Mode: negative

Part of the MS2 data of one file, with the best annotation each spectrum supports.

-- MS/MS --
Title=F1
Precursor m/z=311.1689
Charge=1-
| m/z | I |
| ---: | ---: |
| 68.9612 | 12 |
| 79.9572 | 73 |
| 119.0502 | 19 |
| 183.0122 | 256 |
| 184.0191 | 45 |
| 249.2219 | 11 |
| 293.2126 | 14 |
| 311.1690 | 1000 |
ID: Likely formula C17H28O3S ([M-H]-, ion C17H27O3S-).
Ranked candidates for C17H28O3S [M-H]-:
- 13% 4-undecan-3-ylbenzenesulfonic acid, CCCCCCCCC(CC)c1ccc(S(=O)(=O)O)cc1
- 11% 4-undecan-6-ylbenzenesulfonic acid, CCCCCC(CCCCC)c1ccc(S(=O)(=O)O)cc1
- 7% C11-LAS, CCCCCCC(CCCC)c1ccc(S(=O)(=O)O)cc1
- 7% 4-undecan-2-ylbenzenesulfonic acid, CCCCCCCCCC(C)c1ccc(S(=O)(=O)O)cc1
- 62% something else
Peak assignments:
- 119.0502 C8H7O-
- 183.0122 C8H7O3S-
- 184.0191 C8H8O3S-•
- 311.1690 C17H27O3S- precursor

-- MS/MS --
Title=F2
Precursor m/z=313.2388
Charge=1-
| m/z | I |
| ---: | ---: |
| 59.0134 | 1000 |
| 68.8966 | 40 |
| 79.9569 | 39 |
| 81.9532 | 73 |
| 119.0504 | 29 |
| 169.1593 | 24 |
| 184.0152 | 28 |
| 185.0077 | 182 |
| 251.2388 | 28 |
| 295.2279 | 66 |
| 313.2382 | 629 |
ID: Likely formula C18H34O4 ([M-H]-, ion C18H33O4-).
Ranked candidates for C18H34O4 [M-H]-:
- 10% Penicitide A, CC(O)CCC(C)CC(C)CCCCC1CC(O)CC(=O)O1
- 90% something else
Peak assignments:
- 59.0134 C2H3O2-
- 295.2279 C18H31O3- (loss of H2O)
- 313.2382 C18H33O4- precursor

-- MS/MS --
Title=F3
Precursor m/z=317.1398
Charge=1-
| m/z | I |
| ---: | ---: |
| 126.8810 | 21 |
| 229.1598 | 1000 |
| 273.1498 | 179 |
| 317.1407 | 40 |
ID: Likely formula C18H22O5 ([M-H]-, ion C18H21O5-).
Peak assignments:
- 229.1598 C16H21O- (loss of C2O4)
- 273.1498 C17H21O3- (loss of CO2)
- 317.1407 C18H21O5- precursor

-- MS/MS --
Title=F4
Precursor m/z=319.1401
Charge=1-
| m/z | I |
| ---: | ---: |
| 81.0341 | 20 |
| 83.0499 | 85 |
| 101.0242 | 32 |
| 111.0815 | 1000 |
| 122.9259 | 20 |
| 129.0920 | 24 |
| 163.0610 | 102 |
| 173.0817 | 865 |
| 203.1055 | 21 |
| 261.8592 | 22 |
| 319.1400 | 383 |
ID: Likely formula C14H24O8 ([M-H]-, ion C14H23O8-).
Peak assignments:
- 83.0499 C5H7O-
- 111.0815 C7H11O-
- 163.0610 C6H11O5-
- 173.0817 C8H13O4-
- 319.1400 C14H23O8- precursor

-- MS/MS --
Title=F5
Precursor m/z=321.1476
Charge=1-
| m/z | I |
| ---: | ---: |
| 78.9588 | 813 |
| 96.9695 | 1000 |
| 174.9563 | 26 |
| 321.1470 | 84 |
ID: Likely formula C14H27O6P ([M-H]-, ion C14H26O6P-).
Peak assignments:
- 78.9588 O3P-
- 96.9695 H2O4P-
- 321.1470 C14H26O6P- precursor

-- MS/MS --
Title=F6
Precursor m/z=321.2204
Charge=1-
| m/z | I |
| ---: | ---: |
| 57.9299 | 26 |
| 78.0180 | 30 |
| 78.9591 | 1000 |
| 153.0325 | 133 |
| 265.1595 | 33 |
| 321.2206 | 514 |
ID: Likely formula C16H35O4P ([M-H]-, ion C16H34O4P-). Likely class: Organic phosphoric acids and derivatives.
Ranked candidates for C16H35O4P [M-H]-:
- 35% butyl dodecyl hydrogen phosphate, CCCCCCCCCCCCOP(=O)(O)OCCCC
- 65% something else
Peak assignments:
- 78.9591 O3P-
- 153.0325 C4H10O4P-
- 321.2206 C16H34O4P- precursor

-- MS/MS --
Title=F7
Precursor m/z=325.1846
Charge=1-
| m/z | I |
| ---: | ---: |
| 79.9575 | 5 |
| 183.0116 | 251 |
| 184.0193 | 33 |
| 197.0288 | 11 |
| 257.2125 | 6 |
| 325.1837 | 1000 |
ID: Likely formula C18H30O3S ([M-H]-, ion C18H29O3S-).
Ranked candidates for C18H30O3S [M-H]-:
- 24% 4-dodecan-2-ylbenzenesulfonic acid, CCCCCCCCCCC(C)c1ccc(S(=O)(=O)O)cc1
- 23% 4-dodecan-3-ylbenzenesulfonic acid, CCCCCCCCCC(CC)c1ccc(S(=O)(=O)O)cc1
- 5% Dodecylbenzenesulfonic acid, CCCCCCCCCCCCc1ccc(S(=O)(=O)O)cc1
- 48% something else
Peak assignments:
- 183.0116 C8H7O3S-
- 184.0193 C8H8O3S-•
- 325.1837 C18H29O3S- precursor

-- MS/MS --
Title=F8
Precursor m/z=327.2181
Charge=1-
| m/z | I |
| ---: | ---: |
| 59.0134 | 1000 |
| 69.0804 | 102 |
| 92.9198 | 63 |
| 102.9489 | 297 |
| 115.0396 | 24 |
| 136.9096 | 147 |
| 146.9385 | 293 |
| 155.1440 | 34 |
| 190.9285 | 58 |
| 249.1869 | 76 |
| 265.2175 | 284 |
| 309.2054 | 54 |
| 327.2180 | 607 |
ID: Likely formula C18H32O5 ([M-H]-, ion C18H31O5-).
Peak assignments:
- 59.0134 C2H3O2-
- 265.2175 C17H29O2- (loss of CH2O3)
- 327.2180 C18H31O5- precursor

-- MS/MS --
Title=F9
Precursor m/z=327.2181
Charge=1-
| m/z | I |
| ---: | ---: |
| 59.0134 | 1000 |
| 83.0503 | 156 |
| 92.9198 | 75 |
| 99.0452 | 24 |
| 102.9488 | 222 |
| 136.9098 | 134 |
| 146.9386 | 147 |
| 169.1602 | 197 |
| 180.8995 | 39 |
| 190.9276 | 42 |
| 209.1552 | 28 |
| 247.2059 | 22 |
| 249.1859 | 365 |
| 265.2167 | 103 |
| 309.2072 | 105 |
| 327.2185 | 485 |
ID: Likely formula C18H32O5 ([M-H]-, ion C18H31O5-).
Peak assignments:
- 59.0134 C2H3O2-
- 83.0503 C5H7O-
- 169.1602 C11H21O-
- 249.1859 C16H25O2- (loss of C2H6O3)
- 265.2167 C17H29O2- (loss of CH2O3)
- 309.2072 C18H29O4- (loss of H2O)
- 327.2185 C18H31O5- precursor

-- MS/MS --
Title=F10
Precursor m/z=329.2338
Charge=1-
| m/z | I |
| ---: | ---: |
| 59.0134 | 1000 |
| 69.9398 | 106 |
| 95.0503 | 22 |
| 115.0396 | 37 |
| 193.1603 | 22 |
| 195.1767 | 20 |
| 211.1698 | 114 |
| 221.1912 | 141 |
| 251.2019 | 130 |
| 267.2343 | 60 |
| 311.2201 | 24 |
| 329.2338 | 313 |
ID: Ion formula C18H33O5-; adduct and structure open.
Peak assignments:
- 59.0134 C2H3O2-
- 211.1698 C13H23O2-
- 221.1912 C15H25O-
- 251.2019 C16H27O2- (loss of C2H6O3)
- 329.2338 C18H33O5- precursor

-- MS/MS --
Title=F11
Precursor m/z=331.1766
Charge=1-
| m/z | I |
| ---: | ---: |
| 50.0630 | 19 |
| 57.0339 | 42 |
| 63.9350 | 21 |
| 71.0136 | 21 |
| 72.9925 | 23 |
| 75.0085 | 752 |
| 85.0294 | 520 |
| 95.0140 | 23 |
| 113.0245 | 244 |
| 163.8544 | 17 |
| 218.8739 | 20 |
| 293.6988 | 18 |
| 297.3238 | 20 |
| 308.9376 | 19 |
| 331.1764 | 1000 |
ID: Likely formula C16H28O7 ([M-H]-, ion C16H27O7-).
Ranked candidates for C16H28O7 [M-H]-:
- 35% CC1CCC(C(C)C)C(OC2OC(C(=O)O)C(O)C(O)C2O)C1
- 65% something else
Peak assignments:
- 57.0339 C3H5O-
- 75.0085 C2H3O3-
- 85.0294 C4H5O2-
- 113.0245 C5H5O3-
- 331.1764 C16H27O7- precursor

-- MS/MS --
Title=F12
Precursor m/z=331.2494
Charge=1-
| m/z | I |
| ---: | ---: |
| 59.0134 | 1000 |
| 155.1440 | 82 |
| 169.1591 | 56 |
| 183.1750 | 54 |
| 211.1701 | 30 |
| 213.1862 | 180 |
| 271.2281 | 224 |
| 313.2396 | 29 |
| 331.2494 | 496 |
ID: Ion formula C18H35O5-; adduct and structure open. Likely class: Fatty Acyls.
Peak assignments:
- 59.0134 C2H3O2-
- 155.1440 C10H19O-
- 169.1591 C11H21O-
- 183.1750 C12H23O-
- 213.1862 C13H25O2-
- 271.2281 C16H31O3- (loss of C2H4O2)
- 331.2494 C18H35O5- precursor

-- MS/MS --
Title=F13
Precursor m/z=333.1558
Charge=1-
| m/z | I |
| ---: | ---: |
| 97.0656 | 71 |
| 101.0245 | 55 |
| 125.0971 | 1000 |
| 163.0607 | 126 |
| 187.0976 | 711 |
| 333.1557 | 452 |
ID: Ion formula C15H25O8-; adduct and structure open.
Peak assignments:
- 97.0656 C6H9O-
- 101.0245 C4H5O3-
- 125.0971 C8H13O-
- 163.0607 C6H11O5-
- 187.0976 C9H15O4-
- 333.1557 C15H25O8- precursor

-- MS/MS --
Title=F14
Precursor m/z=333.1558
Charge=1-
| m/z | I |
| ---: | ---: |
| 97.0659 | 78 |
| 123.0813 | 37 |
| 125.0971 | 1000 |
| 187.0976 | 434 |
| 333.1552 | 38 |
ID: Likely formula C15H26O8 ([M-H]-, ion C15H25O8-).
Ranked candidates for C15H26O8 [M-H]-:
- 18% O=C(O)CCCCCCCC(=O)OCC(O)C1OCC(O)C1O (in silico)
- 3% O=C(O)CCCCCCCC(=O)OC(CO)C1OCC(O)C1O (in silico)
- 79% something else
Peak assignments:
- 97.0659 C6H9O-
- 125.0971 C8H13O-
- 187.0976 C9H15O4-
- 333.1552 C15H25O8- precursor

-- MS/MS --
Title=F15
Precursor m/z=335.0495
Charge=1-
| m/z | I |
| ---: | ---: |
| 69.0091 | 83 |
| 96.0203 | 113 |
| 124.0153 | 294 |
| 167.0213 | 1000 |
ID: Ion formula C10H7N8O6-; adduct and structure open.
Peak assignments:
- 69.0091 C2HN2O-
- 96.0203 C3H2N3O-
- 124.0153 C4H2N3O2-
- 167.0213 C5H3N4O3-

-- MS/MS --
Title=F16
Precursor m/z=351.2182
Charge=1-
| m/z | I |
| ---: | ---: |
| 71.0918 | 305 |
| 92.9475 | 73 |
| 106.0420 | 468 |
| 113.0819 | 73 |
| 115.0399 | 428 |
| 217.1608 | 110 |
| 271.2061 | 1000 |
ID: Likely formula C20H32O5 ([M-H]-, ion C20H31O5-).
Ranked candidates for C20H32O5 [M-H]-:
- 11% CCCCCC=CCC1C(=O)CC(O)C1C=CC(O)CCCC(=O)O
- 7% CCCCCC(O)C=CC1C(O)CC(=O)C1C=CCCCCC(=O)O
- 3% CCCCCCC(O)C=CC1C(=O)CC(O)C1C=CCCCC(=O)O
- 79% something else
Peak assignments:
- 106.0420 C7H6O-•
- 115.0399 C5H7O3-
- 271.2061 C19H27O- (loss of CH4O4)

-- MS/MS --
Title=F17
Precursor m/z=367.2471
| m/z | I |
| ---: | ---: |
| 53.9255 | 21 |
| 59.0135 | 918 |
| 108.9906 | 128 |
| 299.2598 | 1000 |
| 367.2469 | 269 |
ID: Unassigned.

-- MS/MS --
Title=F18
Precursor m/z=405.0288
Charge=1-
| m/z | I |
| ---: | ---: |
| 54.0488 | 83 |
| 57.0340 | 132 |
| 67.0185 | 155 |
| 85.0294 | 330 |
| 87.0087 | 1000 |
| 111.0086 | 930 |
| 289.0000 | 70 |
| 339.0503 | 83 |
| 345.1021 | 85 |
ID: Best formula C18H14O9S as [M-H]-; not identified further.
Peak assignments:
- 57.0340 C3H5O-
- 67.0185 C4H3O-
- 85.0294 C4H5O2-
- 87.0087 C3H3O3-
- 111.0086 C5H3O3-
- 339.0503 C18H11O7- (loss of H2O2S)
